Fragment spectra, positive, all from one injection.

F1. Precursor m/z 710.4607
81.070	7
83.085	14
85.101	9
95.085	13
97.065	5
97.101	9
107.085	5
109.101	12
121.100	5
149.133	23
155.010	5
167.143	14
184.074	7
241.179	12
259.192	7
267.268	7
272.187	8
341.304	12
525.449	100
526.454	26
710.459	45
Ion formula C35H69NO11P+; adduct and structure open. RT 963 s.
Peaks:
81.070: C6H9+
83.085: C6H11+
85.101: C6H13+
95.085: C7H11+
97.065: C6H9O+
97.101: C7H13+
107.085: C8H11+
109.101: C8H13+
149.133: C11H17+
155.010: C3H8O5P+
167.143: C11H19O+
241.179: C14H25O3+
267.268: C18H35O+
341.304: C21H41O3+
525.449: C32H61O5+
710.459: C35H69NO11P+ (precursor)

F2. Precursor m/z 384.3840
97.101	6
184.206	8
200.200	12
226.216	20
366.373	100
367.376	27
Ion formula C24H50NO2+; adduct and structure open. RT 1011 s.
Peaks:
97.101: C7H13+
184.206: C12H26N+
200.200: C12H26NO+
226.216: C14H28NO+
366.373: C24H48NO+

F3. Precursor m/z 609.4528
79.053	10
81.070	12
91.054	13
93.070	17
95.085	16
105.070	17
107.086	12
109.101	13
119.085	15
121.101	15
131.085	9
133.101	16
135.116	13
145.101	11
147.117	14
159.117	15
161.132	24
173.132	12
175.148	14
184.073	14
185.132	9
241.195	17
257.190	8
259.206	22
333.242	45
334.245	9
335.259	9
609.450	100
Level 3: related to DG 36:6, with -H4 (-4.0313 Da). (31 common, 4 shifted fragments) Ion C39H61O5+, neutral C39H60O5. The link is tentative. RT 1035 s.
Peaks:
79.053: C6H7+
81.070: C6H9+
91.054: C7H7+
93.070: C7H9+
95.085: C7H11+
105.070: C8H9+
107.086: C8H11+
109.101: C8H13+
119.085: C9H11+
121.101: C9H13+
131.085: C10H11+
133.101: C10H13+
135.116: C10H15+
145.101: C11H13+
147.117: C11H15+
159.117: C12H15+
161.132: C12H17+
173.132: C13H17+
175.148: C13H19+
185.132: C14H17+
257.190: C18H25O+
259.206: C18H27O+
609.450: C39H61O5+ (precursor)

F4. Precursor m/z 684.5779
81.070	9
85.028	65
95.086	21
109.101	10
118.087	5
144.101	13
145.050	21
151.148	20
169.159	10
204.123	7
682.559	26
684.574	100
Best formula C40H77NO7 as [M+H]+; not identified further. RT 1260 s.
Peaks:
81.070: C6H9+
85.028: C4H5O2+
95.086: C7H11+
109.101: C8H13+
118.087: C5H12NO2+
144.101: C7H14NO2+
145.050: C6H9O4+
151.148: C11H19+
169.159: C11H21O+
204.123: C9H18NO4+
684.574: C40H78NO7+ (precursor)

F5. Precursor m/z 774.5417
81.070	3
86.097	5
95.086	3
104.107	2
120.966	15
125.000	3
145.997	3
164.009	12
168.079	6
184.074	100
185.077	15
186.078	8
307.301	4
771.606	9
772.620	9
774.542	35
Ion formula C43H78NNaO7P+; adduct and structure open. Likely class: Glycerophospholipids. This ion alone may not settle the call. RT 1416 s.
Peaks:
86.097: C5H12N+
164.009: C2H8NNaO4P+
168.079: C5H15NO3P+
774.542: C43H78NNaO7P+ (precursor)

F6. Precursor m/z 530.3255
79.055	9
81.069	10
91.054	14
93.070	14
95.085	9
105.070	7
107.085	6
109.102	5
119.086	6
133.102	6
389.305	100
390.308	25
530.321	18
[M+H]+ of LPE 22:4, C27H48NO7P (rule-based lipid annotation). RT 783 s.
Peaks:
79.055: C6H7+
81.069: C6H9+
91.054: C7H7+
93.070: C7H9+
95.085: C7H11+
105.070: C8H9+
107.085: C8H11+
119.086: C9H11+
389.305: C25H41O3+
530.321: C27H49NO7P+ (precursor)

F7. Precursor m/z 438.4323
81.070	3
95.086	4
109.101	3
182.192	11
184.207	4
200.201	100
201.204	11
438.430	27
Ion formula C28H56NO2+; adduct and structure open. RT 1229 s.
Peaks:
200.201: C12H26NO+
438.430: C28H56NO2+ (precursor)

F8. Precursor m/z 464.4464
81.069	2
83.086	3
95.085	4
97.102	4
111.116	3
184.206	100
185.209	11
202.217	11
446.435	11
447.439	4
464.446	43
Ion formula probably C30H58NO2+. RT 1160 s.
Peaks:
184.206: C12H26N+
202.217: C12H28NO+
446.435: C30H56NO+
464.446: C30H58NO2+ (precursor)

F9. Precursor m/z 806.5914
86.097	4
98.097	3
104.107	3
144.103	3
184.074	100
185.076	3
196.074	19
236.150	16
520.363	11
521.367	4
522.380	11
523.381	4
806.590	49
Lipid: DGTS 40:9 (C50H79NO7, [M+H]+). RT 1235 s.
Peaks:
520.363: C30H50NO6+
806.590: C50H80NO7+ (precursor)

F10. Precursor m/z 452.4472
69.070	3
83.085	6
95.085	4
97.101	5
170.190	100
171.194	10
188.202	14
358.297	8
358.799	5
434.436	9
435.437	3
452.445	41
Ion formula probably C29H58NO2+. RT 1178 s.
Peaks:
83.085: C6H11+
97.101: C7H13+
170.190: C11H24N+
434.436: C29H56NO+
452.445: C29H58NO2+ (precursor)

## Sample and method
Sample origin: Orbicella faveolata
MS platform: impact II
Study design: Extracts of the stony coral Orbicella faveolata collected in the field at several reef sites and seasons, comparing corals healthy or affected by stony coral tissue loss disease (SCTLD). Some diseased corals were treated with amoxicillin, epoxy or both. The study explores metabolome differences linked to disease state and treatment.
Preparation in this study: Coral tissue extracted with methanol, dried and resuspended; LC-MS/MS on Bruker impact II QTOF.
Setting: ECA
Treatment: amoxicillin and epoxy
Health: healthy (SCTLD absent)
Material: coral tissue extract
Time: Winter
Title: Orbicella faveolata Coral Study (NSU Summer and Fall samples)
